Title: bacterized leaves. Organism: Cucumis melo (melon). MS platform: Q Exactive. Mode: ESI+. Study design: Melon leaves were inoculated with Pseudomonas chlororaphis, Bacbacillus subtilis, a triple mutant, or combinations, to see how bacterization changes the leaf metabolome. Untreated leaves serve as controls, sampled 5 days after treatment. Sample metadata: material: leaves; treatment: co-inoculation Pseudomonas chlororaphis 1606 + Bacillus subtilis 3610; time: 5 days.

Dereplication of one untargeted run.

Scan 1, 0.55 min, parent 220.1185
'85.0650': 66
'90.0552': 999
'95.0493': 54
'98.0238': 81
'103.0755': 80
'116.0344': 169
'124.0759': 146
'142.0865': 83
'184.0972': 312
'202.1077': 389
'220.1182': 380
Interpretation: Neutral formula C9H17NO5 ([M+H]+); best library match pantothenic acid, SMILES CC(C)(CO)C(O)C(=O)NCCC(=O)O. Class: Organic oxygen compounds > Organooxygen compounds.
Annotated peaks: 85.0650 C5H9O+ loss of C4H9NO4 | 90.0552 C3H8NO2+ loss of C6H10O3 | 95.0493 C6H7O+ loss of C3H11NO4 | 98.0238 C4H4NO2+ loss of C5H14O3 | 103.0755 C5H11O2+ (*C(O)C(C)(C)CO) | 116.0344 C4H6NO3+ (*C(=O)NCCC(=O)O) | 124.0759 C7H10NO+ loss of C2H8O4 | 142.0865 C7H12NO2+ loss of C2H6O3 | 184.0972 C9H14NO3+ loss of 2 H2O | 202.1077 C9H16NO4+ loss of H2O | 220.1182 precursor

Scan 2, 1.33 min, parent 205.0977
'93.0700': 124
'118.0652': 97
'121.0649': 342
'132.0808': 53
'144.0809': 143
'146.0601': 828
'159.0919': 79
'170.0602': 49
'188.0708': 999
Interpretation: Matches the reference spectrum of Tryptophan. Formula C11H12N2O2, ion [M+H]+, structure c1ccc2[nH]cc(CC(N)C(=O)O)c2c1. Ambiguous: O=C(O)CNCc1c[nH]c2ccccc12 fits too.
Annotated peaks: 118.0652 C8H8N+ loss of C3H5NO2 | 132.0808 C9H10N+ loss of C2H3NO2 | 144.0809 C10H10N+ loss of CH3NO2 | 146.0601 C9H8NO+ loss of C2H5NO | 159.0919 C10H11N2+ loss of CH2O2 | 170.0602 C11H8NO+ loss of H2O + NH3 | 188.0708 C11H10NO2+ loss of NH3

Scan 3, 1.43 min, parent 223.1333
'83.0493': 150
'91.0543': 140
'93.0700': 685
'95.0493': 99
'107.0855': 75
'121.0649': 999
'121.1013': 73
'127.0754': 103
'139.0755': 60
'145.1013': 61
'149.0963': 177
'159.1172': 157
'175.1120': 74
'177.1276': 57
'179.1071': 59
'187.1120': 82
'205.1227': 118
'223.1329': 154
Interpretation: Level 3: related to the [M+H-H2O]+ ion of a known compound, CC(=O)CCCCC(=O)CCCCC(=O)O, with +C (+12.0000 Da). 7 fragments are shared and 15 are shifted. Ion formula C13H19O3+. The formula is firmer than the structure.
Annotated peaks: 83.0493 C5H7O+ loss of C8H12O2 | 91.0543 C7H7+ loss of C6H12O3 | 93.0700 C7H9+ loss of C6H10O3 | 95.0493 C6H7O+ loss of C7H12O2 | 107.0855 C8H11+ loss of C5H8O3 | 121.0649 C8H9O+ loss of C5H10O2 | 121.1013 C9H13+ loss of C4H6O3 | 127.0754 C7H11O2+ loss of C6H8O | 139.0755 C8H11O2+ loss of C5H8O | 145.1013 C11H13+ loss of C2H6O3 | 159.1172 C12H15+ loss of CH2O2 + H2O | 175.1120 C12H15O+ loss of CH4O2 | 177.1276 C12H17O+ loss of CH2O2 | 187.1120 C13H15O+ loss of 2 H2O | 205.1227 C13H17O2+ loss of H2O | 223.1329 precursor

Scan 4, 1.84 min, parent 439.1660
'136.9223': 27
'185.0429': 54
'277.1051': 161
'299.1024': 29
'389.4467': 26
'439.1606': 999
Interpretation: No annotation.

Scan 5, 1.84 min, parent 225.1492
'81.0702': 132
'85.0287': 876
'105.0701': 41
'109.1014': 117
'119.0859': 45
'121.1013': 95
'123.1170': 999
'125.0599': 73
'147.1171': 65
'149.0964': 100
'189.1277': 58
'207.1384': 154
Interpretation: The ion is C13H21O3+.
Annotated peaks: 81.0702 C6H9+ loss of C7H12O3 | 85.0287 C4H5O2+ loss of C9H16O | 105.0701 C8H9+ loss of C5H12O3 | 109.1014 C8H13+ loss of C5H8O3 | 119.0859 C9H11+ loss of C4H10O3 | 121.1013 C9H13+ loss of C4H8O3 | 123.1170 C9H15+ loss of C4H6O3 | 125.0599 C7H9O2+ loss of C6H12O | 147.1171 C11H15+ loss of C2H6O3 | 149.0964 C10H13O+ loss of C3H8O2 | 189.1277 C13H17O+ loss of 2 H2O | 207.1384 C13H19O2+ loss of H2O

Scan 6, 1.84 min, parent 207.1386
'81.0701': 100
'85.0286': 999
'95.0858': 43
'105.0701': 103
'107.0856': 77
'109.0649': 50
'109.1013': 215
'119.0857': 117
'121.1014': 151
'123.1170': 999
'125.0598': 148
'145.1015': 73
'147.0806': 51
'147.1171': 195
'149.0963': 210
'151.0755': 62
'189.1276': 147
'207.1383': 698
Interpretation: The ion is C13H19O2+.
Annotated peaks: 81.0701 C6H9+ loss of C7H10O2 | 85.0286 C4H5O2+ loss of C9H14 | 95.0858 C7H11+ loss of C6H8O2 | 105.0701 C8H9+ loss of C5H10O2 | 107.0856 C8H11+ loss of C5H8O2 | 109.0649 C7H9O+ loss of C6H10O | 109.1013 C8H13+ loss of C5H6O2 | 119.0857 C9H11+ loss of C4H8O2 | 121.1014 C9H13+ loss of C4H6O2 | 123.1170 C9H15+ loss of C4H4O2 | 125.0598 C7H9O2+ loss of C6H10 | 145.1015 C11H13+ loss of C2H6O2 | 147.0806 C10H11O+ loss of C3H8O | 147.1171 C11H15+ loss of C2H4O2 | 149.0963 C10H13O+ loss of C3H6O | 151.0755 C9H11O2+ loss of C4H8 | 189.1276 C13H17O+ loss of H2O | 207.1383 precursor

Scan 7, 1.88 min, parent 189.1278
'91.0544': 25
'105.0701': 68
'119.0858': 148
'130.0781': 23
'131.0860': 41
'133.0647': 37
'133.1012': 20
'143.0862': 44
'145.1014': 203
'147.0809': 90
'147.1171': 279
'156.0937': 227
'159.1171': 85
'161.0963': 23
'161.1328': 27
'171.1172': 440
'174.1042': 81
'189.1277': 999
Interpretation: The ion is C13H17O+.
Annotated peaks: 91.0544 C7H7+ loss of C6H10O | 105.0701 C8H9+ loss of C5H8O | 119.0858 C9H11+ loss of C4H6O | 131.0860 C10H11+ loss of C3H6O | 133.0647 C9H9O+ loss of C4H8 | 133.1012 C10H13+ loss of C3H4O | 143.0862 C11H11+ loss of C2H6O | 145.1014 C11H13+ loss of C2H4O | 147.0809 C10H11O+ loss of C3H6 | 147.1171 C11H15+ loss of C2H2O | 156.0937 C12H12+• | 159.1171 C12H15+ loss of CH2O | 161.0963 C11H13O+ loss of C2H4 | 161.1328 C12H17+ loss of CO | 171.1172 C13H15+ loss of H2O | 174.1042 C12H14O+• | 189.1277 precursor

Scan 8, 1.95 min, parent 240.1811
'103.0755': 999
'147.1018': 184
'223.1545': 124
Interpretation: C10H22O5, seen as [M+NH4]+; assigned to Tetraglyme, COCCOCCOCCOCCOC. Likely class: Organooxygen compounds.
Annotated peaks: 103.0755 C5H11O2+ (*CCOCCOC) | 147.1018 C7H15O3+ (*CCOCCOCCOC) | 223.1545 C10H23O5+ loss of NH3
Ranked candidates for C10H22O5 [M+NH4]+: 0.97 Tetraglyme, COCCOCCOCCOCCOC | 0.03 other

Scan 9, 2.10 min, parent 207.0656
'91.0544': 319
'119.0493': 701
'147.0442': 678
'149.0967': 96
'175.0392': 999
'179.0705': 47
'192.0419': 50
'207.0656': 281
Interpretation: The ion is C11H11O4+. Likely class: Cinnamic acids and derivatives.
Annotated peaks: 91.0544 C7H7+ loss of C4H4O4 | 119.0493 C8H7O+ loss of C3H4O3 | 147.0442 C9H7O2+ loss of C2H4O2 | 175.0392 C10H7O3+ loss of CH4O | 179.0705 C10H11O3+ loss of CO | 207.0656 precursor

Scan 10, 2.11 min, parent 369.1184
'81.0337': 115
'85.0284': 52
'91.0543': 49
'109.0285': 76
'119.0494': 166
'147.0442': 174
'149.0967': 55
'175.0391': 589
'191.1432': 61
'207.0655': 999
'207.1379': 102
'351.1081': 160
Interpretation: The ion is C17H21O9+. Likely class: Cinnamic acids and derivatives.
Annotated peaks: 81.0337 C5H5O+ | 85.0284 C4H5O2+ | 91.0543 C7H7+ | 109.0285 C6H5O2+ | 119.0494 C8H7O+ | 147.0442 C9H7O2+ | 149.0967 C10H13O+ | 175.0391 C10H7O3+ loss of C7H14O6 | 191.1432 C13H19O+ loss of C4H2O8 | 207.0655 C11H11O4+ loss of C6H10O5 | 207.1379 C13H19O2+ loss of C4H2O7 | 351.1081 C17H19O8+ loss of H2O

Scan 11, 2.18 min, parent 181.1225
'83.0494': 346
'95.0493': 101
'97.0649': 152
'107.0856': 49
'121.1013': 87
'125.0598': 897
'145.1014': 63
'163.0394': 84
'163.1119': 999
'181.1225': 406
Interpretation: The ion is C11H17O2+.
Annotated peaks: 83.0494 C5H7O+ loss of C6H10O | 95.0493 C6H7O+ loss of C5H10O | 97.0649 C6H9O+ loss of C5H8O | 107.0856 C8H11+ loss of C3H6O2 | 121.1013 C9H13+ loss of C2H4O2 | 125.0598 C7H9O2+ loss of C4H8 | 145.1014 C11H13+ loss of 2 H2O | 163.1119 C11H15O+ loss of H2O | 181.1225 precursor

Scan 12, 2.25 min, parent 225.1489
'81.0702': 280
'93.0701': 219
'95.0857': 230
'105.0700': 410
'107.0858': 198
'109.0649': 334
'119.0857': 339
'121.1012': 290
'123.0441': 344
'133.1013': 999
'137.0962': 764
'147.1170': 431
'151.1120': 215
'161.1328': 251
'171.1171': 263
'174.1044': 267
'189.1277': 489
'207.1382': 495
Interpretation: The ion is C13H21O3+.
Annotated peaks: 81.0702 C6H9+ loss of C7H12O3 | 93.0701 C7H9+ loss of C6H12O3 | 95.0857 C7H11+ loss of C6H10O3 | 105.0700 C8H9+ loss of C5H12O3 | 107.0858 C8H11+ loss of C5H10O3 | 109.0649 C7H9O+ loss of C6H12O2 | 119.0857 C9H11+ loss of C4H10O3 | 121.1012 C9H13+ loss of C4H8O3 | 123.0441 C7H7O2+ loss of C6H14O | 133.1013 C10H13+ loss of C3H8O3 | 137.0962 C9H13O+ loss of C4H8O2 | 147.1170 C11H15+ loss of C2H6O3 | 151.1120 C10H15O+ loss of C3H6O2 | 161.1328 C12H17+ loss of CH2O2 + H2O | 171.1171 C13H15+ loss of 3 H2O | 174.1044 C12H14O+• | 189.1277 C13H17O+ loss of 2 H2O | 207.1382 C13H19O2+ loss of H2O

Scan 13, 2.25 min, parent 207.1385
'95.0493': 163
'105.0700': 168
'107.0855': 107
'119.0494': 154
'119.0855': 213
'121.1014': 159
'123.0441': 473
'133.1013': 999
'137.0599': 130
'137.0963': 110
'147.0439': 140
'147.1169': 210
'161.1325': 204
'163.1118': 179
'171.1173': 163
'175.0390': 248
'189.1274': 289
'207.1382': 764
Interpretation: The ion is C13H19O2+.
Annotated peaks: 95.0493 C6H7O+ loss of C7H12O | 105.0700 C8H9+ loss of C5H10O2 | 107.0855 C8H11+ loss of C5H8O2 | 119.0494 C8H7O+ loss of C5H12O | 119.0855 C9H11+ loss of C4H8O2 | 121.1014 C9H13+ loss of C4H6O2 | 123.0441 C7H7O2+ loss of C6H12 | 133.1013 C10H13+ loss of C3H6O2 | 137.0599 C8H9O2+ loss of C5H10 | 137.0963 C9H13O+ loss of C4H6O | 147.1169 C11H15+ loss of C2H4O2 | 161.1325 C12H17+ loss of CH2O2 | 163.1118 C11H15O+ loss of C2H4O | 171.1173 C13H15+ loss of 2 H2O | 189.1274 C13H17O+ loss of H2O | 207.1382 precursor

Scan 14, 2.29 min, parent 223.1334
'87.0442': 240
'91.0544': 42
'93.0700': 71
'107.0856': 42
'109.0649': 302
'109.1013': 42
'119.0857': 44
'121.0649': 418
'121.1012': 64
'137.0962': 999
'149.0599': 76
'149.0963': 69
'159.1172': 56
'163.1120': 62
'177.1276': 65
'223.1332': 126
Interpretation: The ion is C13H19O3+.
Annotated peaks: 87.0442 C4H7O2+ loss of C9H12O | 91.0544 C7H7+ loss of C6H12O3 | 93.0700 C7H9+ loss of C6H10O3 | 107.0856 C8H11+ loss of C5H8O3 | 109.0649 C7H9O+ loss of C6H10O2 | 109.1013 C8H13+ loss of C5H6O3 | 119.0857 C9H11+ loss of C4H8O3 | 121.0649 C8H9O+ loss of C5H10O2 | 121.1012 C9H13+ loss of C4H6O3 | 137.0962 C9H13O+ loss of C4H6O2 | 149.0599 C9H9O2+ loss of C4H10O | 149.0963 C10H13O+ loss of C3H6O2 | 159.1172 C12H15+ loss of CH2O2 + H2O | 163.1120 C11H15O+ loss of C2H4O2 | 177.1276 C12H17O+ loss of CH2O2 | 223.1332 precursor

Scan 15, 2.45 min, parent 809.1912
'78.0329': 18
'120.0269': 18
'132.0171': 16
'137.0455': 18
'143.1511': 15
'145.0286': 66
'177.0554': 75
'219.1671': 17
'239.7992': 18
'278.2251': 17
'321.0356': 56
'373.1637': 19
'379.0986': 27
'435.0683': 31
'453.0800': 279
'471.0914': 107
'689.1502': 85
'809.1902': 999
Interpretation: [M+Na]+ of C37H38O19: COc1cc(C=CC(=O)OCC2OC(OC3C(c4c(O)cc5oc(-c6ccc(O)c(O)c6)cc(=O)c5c4O)OC(CO)C(O)C3O)C(O)C(O)C2O)ccc1O, or an isomer much like it.
Annotated peaks: 137.0455 C4H9O5+ | 145.0286 C9H5O2+ | 177.0554 C10H9O3+ | 379.0986 C25H15O4+ | 435.0683 C21H16NaO9+ | 453.0800 C21H18NaO10+ | 809.1902 precursor
Ranked candidates for C37H38O19 [M+Na]+: 0.23 COc1cc(C=CC(=O)OCC2OC(OC3C(c4c(O)cc5oc(-c6ccc(O)c(O)c6)cc(=O)c5c4O)OC(CO)C(O)C3O)C(O)C(O)C2O)ccc1O | 0.77 other

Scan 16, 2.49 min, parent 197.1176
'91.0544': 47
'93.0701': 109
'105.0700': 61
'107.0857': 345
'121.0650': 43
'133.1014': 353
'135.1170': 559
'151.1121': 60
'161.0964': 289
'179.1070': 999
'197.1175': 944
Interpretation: Level 2: Loliolide | C11H16O3 | [M+H]+ | CC1(C)CC(O)CC2(C)OC(=O)C=C12. Belongs to Benzofurans.
Annotated peaks: 91.0544 C7H7+ loss of C4H10O3 | 93.0701 C7H9+ loss of C4H8O3 | 105.0700 C8H9+ loss of C3H8O3 | 107.0857 C8H11+ loss of C3H6O3 | 121.0650 C8H9O+ loss of C3H8O2 | 133.1014 C10H13+ loss of CH2O2 + H2O | 135.1170 C10H15+ loss of CH2O3 | 151.1121 C10H15O+ loss of CH2O2 | 161.0964 C11H13O+ loss of 2 H2O | 179.1070 C11H15O2+ loss of H2O | 197.1175 precursor

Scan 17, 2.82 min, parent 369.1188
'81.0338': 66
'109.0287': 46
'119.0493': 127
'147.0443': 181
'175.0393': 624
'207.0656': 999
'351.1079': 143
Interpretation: The ion is C17H21O9+. Likely class: Cinnamic acids and derivatives.
Annotated peaks: 81.0338 C5H5O+ | 109.0287 C6H5O2+ | 119.0493 C8H7O+ | 147.0443 C9H7O2+ | 175.0393 C10H7O3+ loss of C7H14O6 | 207.0656 C11H11O4+ loss of C6H10O5 | 351.1079 C17H19O8+ loss of H2O

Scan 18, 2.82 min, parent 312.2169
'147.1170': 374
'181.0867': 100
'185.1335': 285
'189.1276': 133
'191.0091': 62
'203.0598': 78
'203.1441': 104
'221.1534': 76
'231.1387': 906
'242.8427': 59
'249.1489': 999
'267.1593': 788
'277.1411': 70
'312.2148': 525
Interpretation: No annotation.

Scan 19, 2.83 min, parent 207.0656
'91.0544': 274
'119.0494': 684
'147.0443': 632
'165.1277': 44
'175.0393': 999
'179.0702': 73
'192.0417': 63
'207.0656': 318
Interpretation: The ion is C11H11O4+. Likely class: Cinnamic acids and derivatives.
Annotated peaks: 91.0544 C7H7+ loss of C4H4O4 | 119.0494 C8H7O+ loss of C3H4O3 | 147.0443 C9H7O2+ loss of C2H4O2 | 175.0393 C10H7O3+ loss of CH4O | 179.0702 C10H11O3+ loss of CO | 207.0656 precursor

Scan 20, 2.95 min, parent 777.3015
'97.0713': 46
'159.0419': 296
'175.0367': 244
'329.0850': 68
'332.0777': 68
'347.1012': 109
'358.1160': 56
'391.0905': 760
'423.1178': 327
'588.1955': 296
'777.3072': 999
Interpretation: No confident match or formula.
